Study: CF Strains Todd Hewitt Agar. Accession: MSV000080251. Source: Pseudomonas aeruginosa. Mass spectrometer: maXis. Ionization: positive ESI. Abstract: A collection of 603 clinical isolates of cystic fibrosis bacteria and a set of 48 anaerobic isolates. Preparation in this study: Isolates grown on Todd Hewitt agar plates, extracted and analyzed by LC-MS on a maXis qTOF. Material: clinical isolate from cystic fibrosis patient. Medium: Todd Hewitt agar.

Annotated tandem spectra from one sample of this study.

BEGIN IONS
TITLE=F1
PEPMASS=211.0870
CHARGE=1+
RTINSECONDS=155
81.071 8
127.091 11
140.049 12 C10H6N+ loss of C3H5NO
141.056 8
142.057 8
153.046 8
167.074 7
168.068 100
169.071 14
169.097 7
181.076 10 C12H9N2+ loss of CH2O
182.084 11
183.093 25 C12H11N2+ loss of CO
184.096 7
196.062 53
196.097 7
197.067 13
211.086 46 C13H11N2O+ precursor
END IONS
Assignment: C13H11N2O+; most likely C13H10N2O as [M+H]+. No structure assigned. Confidence 0.95.
Candidates, with the chance of each: Pyocyanin, C[n+]1c2ccccc2nc2c([O-])cccc21 as [M+H]+: 0.23; C[n+]1c2ccccc2nc2cc(O)ccc21 as [M]+: 0.06; not listed: 0.71

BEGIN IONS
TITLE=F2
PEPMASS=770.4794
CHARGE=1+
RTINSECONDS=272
116.070 6 C5H10NO2+
195.113 11 C10H15N2O2+
197.128 6 C10H17N2O2+
199.144 13 C10H19N2O2+
245.127 6 C14H17N2O2+
263.137 7
279.173 9 C20H23O+
298.209 8 C10H28N5O5+
342.180 9 C19H24N3O3+
360.197 10
376.225 6
461.277 6
473.276 100
474.279 36
572.338 7
573.345 6
639.368 6
770.484 10 C40H64N7O8+ precursor
END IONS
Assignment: C40H64N7O8+; most likely C40H63N7O8 as [M+H]+. No structure assigned. Class: Polypeptides. Confidence 0.91.
Candidates for C40H63N7O8 [M+H]+, with the chance of each: CC(C)CC(NC(=O)C(Cc1ccccc1)NC(=O)C1CCCN1C(=O)C1CCCN1C(=O)C(NC(=O)C(NC(=O)C(N)C(C)C)C(C)C)C(C)C)C(=O)O (in silico): 0.15; not listed: 0.85

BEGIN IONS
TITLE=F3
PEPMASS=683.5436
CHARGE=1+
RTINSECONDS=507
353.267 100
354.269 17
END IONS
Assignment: Composition C38H76NaO8+; not identified further. Confidence 0.99.

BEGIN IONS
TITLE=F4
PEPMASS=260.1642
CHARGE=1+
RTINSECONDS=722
103.058 12
123.069 12
130.066 12 C9H8N+
145.083 12
147.066 26
158.067 11
159.041 12
174.050 11
174.089 10 C11H12NO+ loss of C5H10O
175.062 86
176.070 10 C10H10NO2+ loss of C6H12
177.069 24
188.070 15 C11H10NO2+ loss of C5H12
189.077 13
190.079 10
194.015 11
202.083 13
260.162 100 C16H22NO2+ precursor
END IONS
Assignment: C16H22NO2+; most likely C16H21NO2 as [M+H]+. No structure assigned. Class: Quinolines and derivatives. Confidence 0.99.
Candidates for C16H21NO2 [M+H]+, with the chance of each: 2-heptyl-3-hydroxy-4(1H)-Quinolone, CCCCCCCc1nc2ccccc2c(O)c1O: 0.21; not listed: 0.79
